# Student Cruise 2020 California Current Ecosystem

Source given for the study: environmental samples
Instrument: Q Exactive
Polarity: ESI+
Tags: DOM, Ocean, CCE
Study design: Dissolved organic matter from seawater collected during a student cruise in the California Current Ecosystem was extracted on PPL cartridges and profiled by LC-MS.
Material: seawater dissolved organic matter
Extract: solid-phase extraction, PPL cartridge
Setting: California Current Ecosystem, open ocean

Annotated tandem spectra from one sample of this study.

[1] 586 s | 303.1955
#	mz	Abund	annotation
1	81.0705	16	C6H9+
2	95.0860	30	C7H11+
3	105.0703	20	C8H9+
4	107.0861	22	C8H11+
5	109.0652	20	C7H9O+
6	109.1016	19	C8H13+
7	119.0859	19	C9H11+
8	123.0810	16	C8H11O+
9	133.1015	21	C10H13+
10	143.0860	16	C11H11+
11	145.1013	23	C11H13+
12	157.1014	24	C12H13+
13	159.1169	21	C12H15+
14	161.0964	14	C11H13O+
15	169.1012	17	C13H13+
16	171.1168	16	C13H15+
17	173.0966	21	C12H13O+
18	175.1116	17	C12H15O+
19	183.1167	24	C14H15+
20	185.1324	15	C14H17+
21	187.1117	22	C13H15O+
22	189.1270	15
23	197.1328	22	C15H17+
24	201.1276	32	C14H17O+
25	211.1122	20
26	215.1080	15	C14H15O2+
27	215.1431	23	C15H19O+
28	225.1280	24	C16H17O+
29	229.1224	24	C15H17O2+
30	243.1017	15
31	243.1380	96	C16H19O2+
32	257.1541	15	C17H21O2+
33	271.1329	31
34	285.1488	18
35	285.1848	36
36	303.1953	100	C19H27O3+ (precursor)
Call: The ion is C19H27O3+. Confidence 1.00.

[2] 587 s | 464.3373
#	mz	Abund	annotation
1	83.0861	12	C6H11+
2	97.1017	10	C7H13+
3	107.0859	6	C8H11+
4	111.0809	11	C7H11O+
5	112.1125	97	C7H14N+
6	125.0964	19	C8H13O+
7	135.0806	5	C9H11O+
8	139.0755	6	C8H11O2+
9	157.0863	8	C8H13O3+
10	171.1017	6	C9H15O3+
11	175.0971	7	C8H15O4+
12	189.1123	18	C9H17O4+
13	203.1275	12	C10H19O4+
14	213.1115	6
15	227.1273	8
16	245.1384	27	C12H21O5+
17	259.1541	32	C13H23O5+
18	429.2499	16
19	446.3272	17	C27H44NO4+
20	464.3373	100	C27H46NO5+ (precursor)
Call: Tentative composition C27H46NO5+. Confidence 0.84.

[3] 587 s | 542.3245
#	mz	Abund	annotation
1	86.0971	23	C5H12N+
2	104.1075	82	C5H14NO+
3	125.0001	10	C2H6O4P+
4	182.1542	11	C11H20NO+
5	184.0735	100	C5H15NO4P+
6	524.3136	7
7	542.3243	13	C28H49NO7P+ (precursor)
Call: Level 3: LPC 20:5 | C28H48NO7P | [M+H]+.

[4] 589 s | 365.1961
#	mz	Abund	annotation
1	81.0706	11	C6H9+
2	93.0704	9	C7H9+
3	95.0862	22	C7H11+
4	97.0653	26	C6H9O+
5	105.0703	9	C8H9+
6	107.0859	11	C8H11+
7	109.0652	9	C7H9O+
8	109.1016	8	C8H13+
9	113.0965	49	C7H13O+
10	119.0859	10	C9H11+
11	121.0652	12	C8H9O+
12	121.1013	10	C9H13+
13	133.1011	10	C10H13+
14	135.0806	9	C9H11O+
15	143.0857	8	C11H11+
16	145.1012	11	C11H13+
17	147.0803	9	C10H11O+
18	155.1068	100	C9H15O2+
19	157.1013	10	C12H13+
20	159.1171	8	C12H15+
21	161.0963	9	C11H13O+
22	163.0754	11	C10H11O2+
23	171.1173	10	C13H15+
24	173.0964	9	C12H13O+
25	173.1329	8	C13H17+
26	203.1069	8	C13H15O2+
27	213.1272	11	C15H17O+
28	217.1227	10	C14H17O2+
29	227.1431	13	C16H19O+
30	245.1165	8
31	245.1546	9	C16H21O2+
32	255.1384	12	C17H19O2+
33	273.1486	11	C17H21O3+
34	287.1644	10	C18H23O3+
35	315.1593	8	C19H23O4+
36	333.1702	13	C19H25O5+
Call: The ion is C20H29O6+. Confidence 1.00.

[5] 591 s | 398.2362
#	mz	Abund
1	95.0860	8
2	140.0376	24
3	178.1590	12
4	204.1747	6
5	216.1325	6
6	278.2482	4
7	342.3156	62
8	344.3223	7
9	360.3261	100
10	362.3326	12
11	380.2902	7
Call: No annotation.
